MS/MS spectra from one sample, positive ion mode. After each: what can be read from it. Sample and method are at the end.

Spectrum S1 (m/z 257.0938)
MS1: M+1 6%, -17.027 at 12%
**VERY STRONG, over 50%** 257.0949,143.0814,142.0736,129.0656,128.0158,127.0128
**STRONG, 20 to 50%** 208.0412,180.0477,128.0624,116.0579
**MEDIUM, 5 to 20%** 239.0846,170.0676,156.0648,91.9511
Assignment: Unassigned. Retention 6.2 min. Energy setting: 53.

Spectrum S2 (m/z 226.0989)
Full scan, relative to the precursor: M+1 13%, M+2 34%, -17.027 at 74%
**VERY STRONG, over 50%** 125.0157 [C7H6Cl+ loss of C5H11NO]
**STRONG, 20 to 50%** 127.0128
**MEDIUM, 5 to 20%** 226.1000 [precursor],209.0735 [C12H14ClO+ loss of NH3],209.0550,191.0631 [C12H12Cl+ loss of H2O + NH3],142.0738,141.0107 [C7H6ClO+ loss of C5H11N],129.0705 [C10H9+ loss of C2H8ClNO],128.0627,115.0548 [C9H7+ loss of C3H10ClNO],113.0157 [C6H6Cl+ loss of C6H11NO],95.0496 [C6H7O+ loss of C6H10ClN],89.0388 [C7H5+ loss of C5H12ClNO]
Assignment: The ion is C12H17ClNO+. Confidence 0.95. Retention 6.6 min. Energy setting: 53.

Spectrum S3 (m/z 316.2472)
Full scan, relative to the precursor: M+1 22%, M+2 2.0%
**VERY STRONG, over 50%** 85.0286 [C4H5O2+]
**STRONG, 20 to 50%** 316.2490 [precursor]
**MEDIUM, 5 to 20%** 60.0812 [C3H10N+],57.0340 [C3H5O+]
**WEAK, up to 5%** 257.1754 [C14H25O4+ loss of C3H9N],84.0811 [C5H10N+],59.9422
Assignment: CAR 10:0, C17H33NO4, [M+H]+; acylcarnitine by its class-specific fragments. Retention 6.4 min. Energy setting: 53.

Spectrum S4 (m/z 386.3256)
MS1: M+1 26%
**VERY STRONG, over 50%** 85.0287 [C4H5O2+]
**STRONG, 20 to 50%** 386.3269 [precursor]
**MEDIUM, 5 to 20%** 91.9520,60.0813 [C3H10N+],57.0340 [C3H5O+]
**WEAK, up to 5%** 329.8911,216.9144,124.9699,88.1246
Assignment: The ion is C22H44NO4+. Confidence 1.00. Retention 6.0 min. Energy setting: 53.

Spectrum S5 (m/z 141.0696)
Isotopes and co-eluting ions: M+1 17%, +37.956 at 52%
**VERY STRONG, over 50%** 141.0704 [precursor],115.0546 [C9H7+ loss of C2H2],100.0760
**STRONG, 20 to 50%** 75.0232
**MEDIUM, 5 to 20%** 131.0078,123.0919,58.0292
**WEAK, up to 5%** 112.9971,95.0495,91.0547 [C7H7+ loss of C4H2],89.0385,86.9810,69.0338,63.0234
Assignment: The ion is C11H9+. May be an in-source fragment. Confidence 0.97. Retention 6.6 min. Energy setting: 53.

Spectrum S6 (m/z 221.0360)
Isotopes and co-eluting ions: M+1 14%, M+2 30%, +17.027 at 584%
**VERY STRONG, over 50%** 221.0369 [precursor],168.0576 [C12H8O+•],139.0547 [C11H7+ loss of CH3ClO2]
**STRONG, 20 to 50%** 186.0681 [C12H10O2+•],185.0605 [C12H9O2+ loss of HCl],157.0658 [C11H9O+ loss of CHClO],128.0624 [C10H8+•],90.0375,71.9906
**MEDIUM, 5 to 20%** 164.0535,140.0625 [C11H8+•],129.0705 [C10H9+ loss of C2HClO2],115.0546 [C9H7+ loss of C3H3ClO2],68.9974 [C3HO2+ loss of C9H9Cl]
Assignment: The ion is C12H10ClO2+. Confidence 1.00. Retention 6.6 min. Energy setting: 53.

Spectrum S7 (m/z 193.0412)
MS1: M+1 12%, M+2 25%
**VERY STRONG, over 50%** 193.0422 [precursor],125.0154 [C7H6Cl+ loss of C4H4O]
**STRONG, 20 to 50%** 158.0733 [C11H10O+•],130.0782 [C10H10+•],129.0708 [C10H9+ loss of CHClO],128.0622 [C10H8+•],115.0544 [C9H7+ loss of C2H3ClO]
**MEDIUM, 5 to 20%** 175.0321 [C11H8Cl+ loss of H2O],164.1333,149.0159 [C9H6Cl+ loss of C2H4O],145.0659 [C10H9O+ loss of CHCl],139.0536,91.9522,89.0389 [C7H5+ loss of C4H5ClO]
Assignment: The ion is C11H10ClO+. Confidence 1.00. Retention 6.6 min. Energy setting: 53.

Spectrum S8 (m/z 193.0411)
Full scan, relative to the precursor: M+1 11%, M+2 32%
**VERY STRONG, over 50%** 193.0422 [precursor],125.0157 [C7H6Cl+ loss of C4H4O]
**STRONG, 20 to 50%** 158.0729 [C11H10O+•],130.0784 [C10H10+•],129.0705 [C10H9+ loss of CHClO],128.0627 [C10H8+•],115.0547 [C9H7+ loss of C2H3ClO]
**MEDIUM, 5 to 20%** 175.0322 [C11H8Cl+ loss of H2O],149.0155 [C9H6Cl+ loss of C2H4O],145.0650 [C10H9O+ loss of CHCl],139.0551 [C11H7+ loss of H3ClO],127.0127,89.0385 [C7H5+ loss of C4H5ClO],81.0338 [C5H5O+ loss of C6H5Cl]
Assignment: The ion is C11H10ClO+. Confidence 1.00. Retention 6.2 min. Energy setting: 53.

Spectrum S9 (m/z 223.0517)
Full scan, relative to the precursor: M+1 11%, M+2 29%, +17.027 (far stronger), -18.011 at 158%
**VERY STRONG, over 50%** 142.0783 [C11H10+•],141.0703 [C11H9+ loss of CH3ClO2]
**STRONG, 20 to 50%** 205.0421 [C12H10ClO+ loss of H2O],177.0470 [C11H10Cl+ loss of CH2O2],125.0157 [C7H6Cl+ loss of C5H6O2],115.0546 [C9H7+ loss of C3H5ClO2]
**MEDIUM, 5 to 20%** 179.0262 [C10H8ClO+ loss of C2H4O],170.0729,168.0574,162.0236 [C10H7Cl+•],149.0157 [C9H6Cl+ loss of C3H6O2],139.0547 [C11H7+ loss of CH5ClO2],138.9950 [C7H4ClO+ loss of C5H8O],128.0624 [C10H8+•]
Assignment: The ion is C12H12ClO2+. Confidence 0.99. Retention 6.6 min. Energy setting: 53.

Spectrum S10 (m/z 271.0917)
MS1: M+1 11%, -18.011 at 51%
**VERY STRONG, over 50%** 140.0347 [C6H6NO3+ loss of C5H9NO3],139.0505 [C6H7N2O2+ loss of C5H8O4]
**STRONG, 20 to 50%** 78.0341 [C5H4N+ loss of C6H11NO6]
**MEDIUM, 5 to 20%** 271.0929 [precursor],237.7978,122.0236 [C6H4NO2+ loss of C5H11NO4],94.0290 [C5H4NO+ loss of C6H11NO5],91.9499,71.0130 [C3H3O2+],66.0339 [C4H4N+],58.9656,57.0340 [C3H5O+],56.0501 [C3H6N+],55.0185 [C3H3O+]
Assignment: Ion C11H15N2O6+, likely [M+H]+ of C11H14N2O6; structure open. Confidence 0.81. Retention 6.0 min. Energy setting: 53.
Structure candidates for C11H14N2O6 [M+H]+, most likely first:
  1 Beta-ribofuranosylpyridin-4-one 3-carboxamide, NC(=O)c1cn(C2OC(CO)C(O)C2O)ccc1=O 0.13
  NC(=O)c1cccn(C2OC(CO)C(O)C2O)c1=O 0.06
  other 0.81

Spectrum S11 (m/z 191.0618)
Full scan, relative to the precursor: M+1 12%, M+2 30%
**VERY STRONG, over 50%** 125.0157 [C7H6Cl+ loss of C5H6]
**STRONG, 20 to 50%** 128.0626 [C10H8+•],89.0390 [C7H5+ loss of C5H7Cl]
**MEDIUM, 5 to 20%** 191.0631 [precursor],163.0319 [C10H8Cl+ loss of C2H4],156.0941,141.0707 [C11H9+ loss of CH3Cl],115.0547 [C9H7+ loss of C3H5Cl],98.9998 [C5H4Cl+ loss of C7H8],90.0467
**WEAK, up to 5%** 149.0164 [C9H6Cl+ loss of C3H6],95.0496,91.9515,79.0544
Assignment: The ion is C12H12Cl+. Class: Benzene and substituted derivatives. Confidence 0.96. Retention 6.5 min. Energy setting: 53.
Structure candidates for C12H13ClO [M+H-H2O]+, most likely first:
  1-(2-chlorophenyl)cyclohex-2-en-1-ol, OC1(c2ccccc2Cl)C=CCCC1 0.15
  1-(4-chlorophenyl)cyclohex-2-en-1-ol, OC1(c2ccc(Cl)cc2)C=CCCC1 0.08
  6-(4-chlorophenyl)bicyclo[3.1.0]hexan-6-ol, OC1(c2ccc(Cl)cc2)C2CCCC21 0.06
  6-(2-chlorophenyl)bicyclo[3.1.0]hexan-6-ol, OC1(c2ccccc2Cl)C2CCCC21 0.04
  other 0.67

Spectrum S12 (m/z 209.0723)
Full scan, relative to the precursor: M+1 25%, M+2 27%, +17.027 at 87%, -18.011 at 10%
**VERY STRONG, over 50%** 125.0157 [C7H6Cl+ loss of C5H8O]
**STRONG, 20 to 50%** 127.0126,95.0494 [C6H7O+ loss of C6H7Cl]
**MEDIUM, 5 to 20%** 209.0737 [precursor],191.0632 [C12H12Cl+ loss of H2O],141.0104 [C7H6ClO+ loss of C5H8],128.0622,105.0452,98.9998 [C5H4Cl+ loss of C7H10O],89.0388 [C7H5+ loss of C5H9ClO],53.0390 [C4H5+ loss of C8H9ClO]
**WEAK, up to 5%** 129.0699 [C10H9+ loss of C2H5ClO],113.0154 [C6H6Cl+ loss of C6H8O],90.0468
Assignment: The ion is C12H14ClO+. Confidence 0.97. Retention 6.1 min. Energy setting: 53.
Structure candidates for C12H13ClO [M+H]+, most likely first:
  6-(2-chlorophenyl)bicyclo[3.1.0]hexan-6-ol, OC1(c2ccccc2Cl)C2CCCC21 0.05
  (2-chlorophenyl)-cyclopentylmethanone, O=C(c1ccccc1Cl)C1CCCC1 0.04
  1-(2-chlorophenyl)cyclopentane-1-carbaldehyde, O=CC1(c2ccccc2Cl)CCCC1 0.04
  2-(2-chlorophenyl)cyclohexan-1-one, O=C1CCCCC1c1ccccc1Cl 0.03
  other 0.84

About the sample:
Sample origin: Rattus norvegicus
Mass spectrometer: Thermo Q Exactive Orbitrap
Study design: Untargeted serum metabolomics of rats tested the effect of chronic social isolation, a depression model, and of chronic fluoxetine treatment. Group-housed control and isolated rats received fluoxetine or saline vehicle for 3 weeks.
Preparation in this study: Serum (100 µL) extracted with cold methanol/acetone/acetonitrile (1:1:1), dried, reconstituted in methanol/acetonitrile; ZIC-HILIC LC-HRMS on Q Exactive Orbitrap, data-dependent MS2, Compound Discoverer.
Material: serum
Time: 3 weeks treatment
Health: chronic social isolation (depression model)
Treatment: vehicle (saline)
Data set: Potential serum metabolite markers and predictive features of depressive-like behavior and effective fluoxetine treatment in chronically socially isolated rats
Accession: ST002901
